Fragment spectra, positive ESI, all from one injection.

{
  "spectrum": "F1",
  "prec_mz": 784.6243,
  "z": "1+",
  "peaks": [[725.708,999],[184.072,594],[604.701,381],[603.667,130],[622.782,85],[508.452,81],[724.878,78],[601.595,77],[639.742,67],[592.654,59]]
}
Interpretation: Precursor ion composition C45H87NO7P+; no structure assigned. tR 3559 s.
Peak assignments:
  m/z 508.452 C28H63NO4P+
  m/z 184.072 C5H15NO4P+

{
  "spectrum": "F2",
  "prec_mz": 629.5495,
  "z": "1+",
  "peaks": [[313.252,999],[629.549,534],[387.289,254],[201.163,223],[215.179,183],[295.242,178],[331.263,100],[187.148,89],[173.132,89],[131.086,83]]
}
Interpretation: The ion is C41H73O4+. (p = 1.00). tR 3613 s.
Peak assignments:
  m/z 629.549 precursor
  m/z 387.289 C25H39O3+
  m/z 331.263 C22H35O2+
  m/z 313.252 C22H33O+
  m/z 295.242 C22H31+
  m/z 215.179 C16H23+
  m/z 201.163 C15H21+
  m/z 187.148 C14H19+
  m/z 173.132 C13H17+
  m/z 131.086 C10H11+

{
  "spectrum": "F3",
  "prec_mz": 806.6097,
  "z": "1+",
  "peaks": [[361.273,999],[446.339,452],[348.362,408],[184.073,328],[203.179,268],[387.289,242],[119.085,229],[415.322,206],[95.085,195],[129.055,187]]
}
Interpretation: The ion is C47H85NO7P+. (p = 0.97). tR 3593 s.
Peak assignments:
  m/z 446.339 C24H49NO4P+
  m/z 415.322 C27H43O3+
  m/z 387.289 C25H39O3+
  m/z 361.273 C23H37O3+
  m/z 348.362 C24H46N+
  m/z 203.179 C15H23+
  m/z 184.073 C5H15NO4P+
  m/z 129.055 C6H9O3+
  m/z 119.085 C9H11+
  m/z 95.085 C7H11+

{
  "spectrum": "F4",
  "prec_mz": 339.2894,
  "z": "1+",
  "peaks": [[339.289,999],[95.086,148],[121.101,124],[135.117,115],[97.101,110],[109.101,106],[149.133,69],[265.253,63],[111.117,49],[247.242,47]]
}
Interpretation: Lipid MG 18:1 (C21H40O4, [M+H-H2O]+), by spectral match. The chain is known only by its carbons and double bonds. tR 3717 s.
Peak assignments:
  m/z 339.289 precursor
  m/z 265.253 C18H33O+
  m/z 247.242 C18H31+
  m/z 149.133 C11H17+
  m/z 135.117 C10H15+
  m/z 121.101 C9H13+
  m/z 111.117 C8H15+
  m/z 109.101 C8H13+
  m/z 97.101 C7H13+
  m/z 95.086 C7H11+

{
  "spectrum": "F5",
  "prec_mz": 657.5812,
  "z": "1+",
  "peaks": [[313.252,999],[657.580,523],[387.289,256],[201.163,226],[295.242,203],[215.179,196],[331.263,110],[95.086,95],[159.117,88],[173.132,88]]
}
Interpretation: The ion is C43H77O4+. Likely class: Glycerolipids. (p = 1.00). tR 3765 s.
Peak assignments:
  m/z 657.580 precursor
  m/z 387.289 C25H39O3+
  m/z 331.263 C22H35O2+
  m/z 313.252 C22H33O+
  m/z 295.242 C22H31+
  m/z 215.179 C16H23+
  m/z 201.163 C15H21+
  m/z 173.132 C13H17+
  m/z 159.117 C12H15+
  m/z 95.086 C7H11+

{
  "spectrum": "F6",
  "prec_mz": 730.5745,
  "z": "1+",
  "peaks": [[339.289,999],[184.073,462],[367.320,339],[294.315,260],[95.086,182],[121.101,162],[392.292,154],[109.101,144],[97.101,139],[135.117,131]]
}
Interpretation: The ion is C41H81NO7P+. (p = 1.00). tR 3522 s.
Peak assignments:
  m/z 392.292 C20H43NO4P+
  m/z 367.320 C23H43O3+
  m/z 339.289 C21H39O3+
  m/z 294.315 C20H40N+
  m/z 184.073 C5H15NO4P+
  m/z 135.117 C10H15+
  m/z 121.101 C9H13+
  m/z 109.101 C8H13+
  m/z 97.101 C7H13+
  m/z 95.086 C7H11+

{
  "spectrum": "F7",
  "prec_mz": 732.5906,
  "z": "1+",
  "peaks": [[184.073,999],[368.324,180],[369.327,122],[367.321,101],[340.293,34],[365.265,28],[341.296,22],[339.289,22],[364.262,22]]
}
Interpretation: ether phosphatidylcholine; PC O-33:1; C41H82NO7P; [M+H]+. Only the total of carbons and double bonds is known. tR 3536 s.
Peak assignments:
  m/z 367.321 C23H43O3+
  m/z 184.073 C5H15NO4P+

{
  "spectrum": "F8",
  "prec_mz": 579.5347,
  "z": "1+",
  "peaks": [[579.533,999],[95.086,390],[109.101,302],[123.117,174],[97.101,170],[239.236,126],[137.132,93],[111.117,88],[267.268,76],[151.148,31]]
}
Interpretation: The ion is C37H71O4+. (p = 1.00). tR 3719 s.
Peak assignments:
  m/z 579.533 precursor
  m/z 267.268 C18H35O+
  m/z 239.236 C16H31O+
  m/z 151.148 C11H19+
  m/z 137.132 C10H17+
  m/z 123.117 C9H15+
  m/z 111.117 C8H15+
  m/z 109.101 C8H13+
  m/z 97.101 C7H13+
  m/z 95.086 C7H11+

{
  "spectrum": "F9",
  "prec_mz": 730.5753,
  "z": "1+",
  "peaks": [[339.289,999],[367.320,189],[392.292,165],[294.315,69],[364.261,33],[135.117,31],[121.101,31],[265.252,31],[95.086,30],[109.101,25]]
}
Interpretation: The ion is C41H81NO7P+. (p = 0.99). tR 3583 s.
Peak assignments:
  m/z 392.292 C20H43NO4P+
  m/z 367.320 C23H43O3+
  m/z 339.289 C21H39O3+
  m/z 294.315 C20H40N+

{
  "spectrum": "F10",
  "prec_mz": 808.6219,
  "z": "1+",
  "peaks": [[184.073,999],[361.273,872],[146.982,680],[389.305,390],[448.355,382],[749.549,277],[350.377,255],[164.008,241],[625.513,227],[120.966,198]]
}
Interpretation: The ion is C47H87NO7P+. (p = 0.92). tR 3747 s.
Peak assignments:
  m/z 749.549 C44H78O7P+
  m/z 448.355 C24H51NO4P+
  m/z 389.305 C25H41O3+
  m/z 361.273 C23H37O3+
  m/z 350.377 C24H48N+
  m/z 184.073 C5H15NO4P+

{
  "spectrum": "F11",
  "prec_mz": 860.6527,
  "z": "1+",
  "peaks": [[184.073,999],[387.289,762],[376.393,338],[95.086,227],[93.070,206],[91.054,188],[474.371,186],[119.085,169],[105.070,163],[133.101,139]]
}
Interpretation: The ion is C51H91NO7P+. (p = 0.93). tR 3756 s.
Peak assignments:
  m/z 474.371 C26H53NO4P+
  m/z 387.289 C25H39O3+
  m/z 376.393 C26H50N+
  m/z 184.073 C5H15NO4P+
  m/z 133.101 C10H13+
  m/z 119.085 C9H11+
  m/z 105.070 C8H9+
  m/z 95.086 C7H11+
  m/z 93.070 C7H9+
  m/z 91.054 C7H7+

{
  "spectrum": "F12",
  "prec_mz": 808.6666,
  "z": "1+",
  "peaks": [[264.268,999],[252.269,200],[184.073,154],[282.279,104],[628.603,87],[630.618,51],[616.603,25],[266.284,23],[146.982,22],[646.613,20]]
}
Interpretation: Fragments are those of a hexosylceramide. Mass fits HexCer 18:1;O2/24:2, C48H89NO8, as [M+H]+. tR 3520 s.
Peak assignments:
  m/z 630.618 C42H80NO2+
  m/z 628.603 C42H78NO2+
  m/z 282.279 C18H36NO+
  m/z 264.268 C18H34N+
  m/z 252.269 C17H34N+

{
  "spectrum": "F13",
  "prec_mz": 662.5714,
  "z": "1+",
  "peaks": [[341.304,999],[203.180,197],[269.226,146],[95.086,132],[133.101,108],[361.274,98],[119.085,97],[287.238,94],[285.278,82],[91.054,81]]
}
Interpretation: [M+NH4]+ of C41H72O5. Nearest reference: DG 18:0_20:4; the fit is partial. tR 3603 s.
Peak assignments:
  m/z 361.274 C23H37O3+
  m/z 341.304 C21H41O3+
  m/z 287.238 C20H31O+
  m/z 285.278 C18H37O2+
  m/z 269.226 C20H29+
  m/z 203.180 C15H23+
  m/z 133.101 C10H13+
  m/z 119.085 C9H11+
  m/z 95.086 C7H11+
  m/z 91.054 C7H7+

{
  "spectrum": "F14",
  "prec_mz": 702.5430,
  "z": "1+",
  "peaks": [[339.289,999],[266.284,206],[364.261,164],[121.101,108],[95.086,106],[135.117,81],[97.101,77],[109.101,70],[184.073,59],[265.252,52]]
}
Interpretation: C39H77NO7P+; most likely C39H76NO7P as [M+H]+. No structure assigned. Likely class: Glycerophospholipids. (p = 0.97). tR 3685 s.
Peak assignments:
  m/z 364.261 C18H39NO4P+
  m/z 339.289 C21H39O3+
  m/z 266.284 C18H36N+
  m/z 265.252 C18H33O+
  m/z 184.073 C5H15NO4P+
  m/z 135.117 C10H15+
  m/z 121.101 C9H13+
  m/z 109.101 C8H13+
  m/z 97.101 C7H13+
  m/z 95.086 C7H11+

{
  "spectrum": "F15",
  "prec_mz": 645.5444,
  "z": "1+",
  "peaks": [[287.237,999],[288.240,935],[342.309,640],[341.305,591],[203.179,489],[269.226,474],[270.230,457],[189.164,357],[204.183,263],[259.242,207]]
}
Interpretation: C41H73O5+; most likely C41H72O5 as [M+H]+. No structure assigned. (p = 0.92). tR 3611 s.
Peak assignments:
  m/z 341.305 C21H41O3+
  m/z 287.237 C20H31O+
  m/z 269.226 C20H29+
  m/z 259.242 C19H31+
  m/z 203.179 C15H23+
  m/z 189.164 C14H21+

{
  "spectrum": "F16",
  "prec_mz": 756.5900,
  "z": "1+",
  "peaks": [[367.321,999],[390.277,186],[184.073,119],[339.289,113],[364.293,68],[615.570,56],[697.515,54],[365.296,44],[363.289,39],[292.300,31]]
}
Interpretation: The ion is C43H83NO7P+. Likely class: Glycerophospholipids. (p = 0.99). tR 3545 s.
Peak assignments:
  m/z 697.515 C40H74O7P+
  m/z 615.570 C41H75O3+
  m/z 390.277 C20H41NO4P+
  m/z 367.321 C23H43O3+
  m/z 339.289 C21H39O3+
  m/z 184.073 C5H15NO4P+

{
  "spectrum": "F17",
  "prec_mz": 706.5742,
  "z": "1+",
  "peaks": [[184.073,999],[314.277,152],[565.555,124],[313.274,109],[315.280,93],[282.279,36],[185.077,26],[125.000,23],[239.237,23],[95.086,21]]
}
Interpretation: The ion is C39H81NO7P+. Likely class: Glycerophospholipids. (p = 1.00). tR 3562 s.
Peak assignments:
  m/z 565.555 C37H73O3+
  m/z 313.274 C19H37O3+
  m/z 184.073 C5H15NO4P+

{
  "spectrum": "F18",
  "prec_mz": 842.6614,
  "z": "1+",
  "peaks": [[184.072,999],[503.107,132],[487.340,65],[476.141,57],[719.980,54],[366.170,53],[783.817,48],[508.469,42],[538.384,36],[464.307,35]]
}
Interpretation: PC 40:2, C48H92NO8P, [M+H]+; phosphatidylcholine by its class-specific fragments. tR 3668 s.
Peak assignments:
  m/z 487.340 C23H52O8P+

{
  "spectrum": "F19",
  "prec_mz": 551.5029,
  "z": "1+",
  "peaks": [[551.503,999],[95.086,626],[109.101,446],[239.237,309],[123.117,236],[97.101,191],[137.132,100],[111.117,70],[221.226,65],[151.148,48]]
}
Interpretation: The ion is C35H67O4+. (p = 1.00). tR 3555 s.
Peak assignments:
  m/z 551.503 precursor
  m/z 239.237 C16H31O+
  m/z 221.226 C16H29+
  m/z 151.148 C11H19+
  m/z 137.132 C10H17+
  m/z 123.117 C9H15+
  m/z 111.117 C8H15+
  m/z 109.101 C8H13+
  m/z 97.101 C7H13+
  m/z 95.086 C7H11+

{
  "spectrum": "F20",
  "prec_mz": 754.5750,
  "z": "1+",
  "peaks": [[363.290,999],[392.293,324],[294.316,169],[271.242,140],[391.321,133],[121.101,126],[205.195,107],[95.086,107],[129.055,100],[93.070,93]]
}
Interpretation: The ion is C43H81NO7P+. (p = 1.00). tR 3540 s.
Peak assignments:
  m/z 392.293 C20H43NO4P+
  m/z 391.321 C25H43O3+
  m/z 363.290 C23H39O3+
  m/z 294.316 C20H40N+
  m/z 271.242 C20H31+
  m/z 205.195 C15H25+
  m/z 129.055 C6H9O3+
  m/z 121.101 C9H13+
  m/z 95.086 C7H11+
  m/z 93.070 C7H9+

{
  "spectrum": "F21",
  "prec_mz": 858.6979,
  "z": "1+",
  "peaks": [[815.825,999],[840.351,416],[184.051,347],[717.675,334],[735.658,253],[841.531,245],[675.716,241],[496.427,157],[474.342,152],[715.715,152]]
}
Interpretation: Level 3: PE 44:1 | C49H96NO8P | [M+H]+. tR 3750 s.
Peak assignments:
  m/z 717.675 C47H89O4+
  m/z 184.051 C12H8O2+•

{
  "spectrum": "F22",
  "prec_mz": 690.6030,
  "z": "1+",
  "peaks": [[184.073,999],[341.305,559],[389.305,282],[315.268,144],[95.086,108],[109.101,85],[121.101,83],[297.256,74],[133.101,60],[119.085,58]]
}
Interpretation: Lipid: DG 18:0_22:4 (C43H76O5, [M+NH4]+). tR 3711 s.
Peak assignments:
  m/z 389.305 C25H41O3+
  m/z 341.305 C21H41O3+
  m/z 315.268 C22H35O+
  m/z 297.256 C22H33+
  m/z 133.101 C10H13+
  m/z 121.101 C9H13+
  m/z 119.085 C9H11+
  m/z 109.101 C8H13+
  m/z 95.086 C7H11+

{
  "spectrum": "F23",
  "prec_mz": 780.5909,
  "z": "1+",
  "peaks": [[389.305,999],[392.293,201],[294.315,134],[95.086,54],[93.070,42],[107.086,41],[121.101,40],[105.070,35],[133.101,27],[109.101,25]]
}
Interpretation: The ion is C45H83NO7P+. (p = 1.00). tR 3544 s.
Peak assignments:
  m/z 389.305 C25H41O3+
  m/z 294.315 C20H40N+
  m/z 107.086 C8H11+
  m/z 95.086 C7H11+
  m/z 93.070 C7H9+

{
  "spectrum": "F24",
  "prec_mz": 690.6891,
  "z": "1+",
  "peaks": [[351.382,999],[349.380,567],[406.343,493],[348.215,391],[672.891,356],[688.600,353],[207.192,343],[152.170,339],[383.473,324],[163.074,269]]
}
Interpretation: No confident match or formula. tR 3777 s.

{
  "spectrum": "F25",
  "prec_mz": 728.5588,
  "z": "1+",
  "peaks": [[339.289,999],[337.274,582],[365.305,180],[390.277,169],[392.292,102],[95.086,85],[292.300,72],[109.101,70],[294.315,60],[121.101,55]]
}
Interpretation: C41H79NO7P+; most likely C41H78NO7P as [M+H]+. No structure assigned. (p = 1.00). tR 3510 s.
Peak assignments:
  m/z 392.292 C20H43NO4P+
  m/z 390.277 C20H41NO4P+
  m/z 365.305 C23H41O3+
  m/z 339.289 C21H39O3+
  m/z 337.274 C21H37O3+
  m/z 294.315 C20H40N+
  m/z 292.300 C20H38N+
  m/z 121.101 C9H13+
  m/z 109.101 C8H13+
  m/z 95.086 C7H11+

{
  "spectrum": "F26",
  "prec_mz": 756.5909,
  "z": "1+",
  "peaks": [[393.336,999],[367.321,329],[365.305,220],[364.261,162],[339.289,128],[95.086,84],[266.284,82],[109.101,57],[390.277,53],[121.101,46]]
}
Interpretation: The ion is C43H83NO7P+. (p = 1.00). tR 3605 s.
Peak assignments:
  m/z 393.336 C25H45O3+
  m/z 390.277 C20H41NO4P+
  m/z 367.321 C23H43O3+
  m/z 365.305 C23H41O3+
  m/z 364.261 C18H39NO4P+
  m/z 339.289 C21H39O3+
  m/z 266.284 C18H36N+
  m/z 121.101 C9H13+
  m/z 109.101 C8H13+
  m/z 95.086 C7H11+

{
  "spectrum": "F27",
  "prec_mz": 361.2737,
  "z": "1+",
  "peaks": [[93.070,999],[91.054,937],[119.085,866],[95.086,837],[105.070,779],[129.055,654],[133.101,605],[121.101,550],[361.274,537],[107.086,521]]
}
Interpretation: The ion is C23H37O3+. (p = 1.00). tR 3741 s.
Peak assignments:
  m/z 361.274 precursor
  m/z 133.101 C10H13+
  m/z 129.055 C6H9O3+
  m/z 121.101 C9H13+
  m/z 119.085 C9H11+
  m/z 107.086 C8H11+
  m/z 105.070 C8H9+
  m/z 95.086 C7H11+
  m/z 93.070 C7H9+
  m/z 91.054 C7H7+

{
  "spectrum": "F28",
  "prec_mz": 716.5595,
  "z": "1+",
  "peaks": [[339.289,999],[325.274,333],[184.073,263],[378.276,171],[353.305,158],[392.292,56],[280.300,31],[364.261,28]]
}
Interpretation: C40H79NO7P+; most likely C40H78NO7P as [M+H]+. No structure assigned. (p = 0.98). tR 3505 s.
Peak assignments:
  m/z 392.292 C20H43NO4P+
  m/z 378.276 C19H41NO4P+
  m/z 353.305 C22H41O3+
  m/z 339.289 C21H39O3+
  m/z 325.274 C20H37O3+
  m/z 184.073 C5H15NO4P+

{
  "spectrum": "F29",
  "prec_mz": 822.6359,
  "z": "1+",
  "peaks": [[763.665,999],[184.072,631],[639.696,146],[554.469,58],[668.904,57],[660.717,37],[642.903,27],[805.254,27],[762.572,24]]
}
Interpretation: [M+H]+ of PC O-40:5, C48H88NO7P (rule-based lipid annotation). Only the total of carbons and double bonds is known. tR 3587 s.
Peak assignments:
  m/z 554.469 C33H65NO3P+
  m/z 184.072 C9H12O4+•

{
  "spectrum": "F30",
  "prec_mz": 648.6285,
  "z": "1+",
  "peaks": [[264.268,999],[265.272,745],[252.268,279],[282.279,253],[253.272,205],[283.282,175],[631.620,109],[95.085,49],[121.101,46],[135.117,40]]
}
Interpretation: Level 3: Cer 18:1;O2/24:1 | C42H81NO3 | [M+H]+. tR 3688 s.
Peak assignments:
  m/z 282.279 C18H36NO+
  m/z 264.268 C18H34N+
  m/z 252.268 C17H34N+
  m/z 121.101 C9H13+
  m/z 95.085 C7H11+

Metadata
Organism or sample type: Homo sapiens
MS platform: LTQ Orbitrap Velos
Method: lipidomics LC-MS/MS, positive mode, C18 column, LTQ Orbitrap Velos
Time: 12 h
Extract: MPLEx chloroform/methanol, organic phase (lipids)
Material: cultured lung cells, lipid extract
Strain: Calu-3
Treatment: mock infection
Project: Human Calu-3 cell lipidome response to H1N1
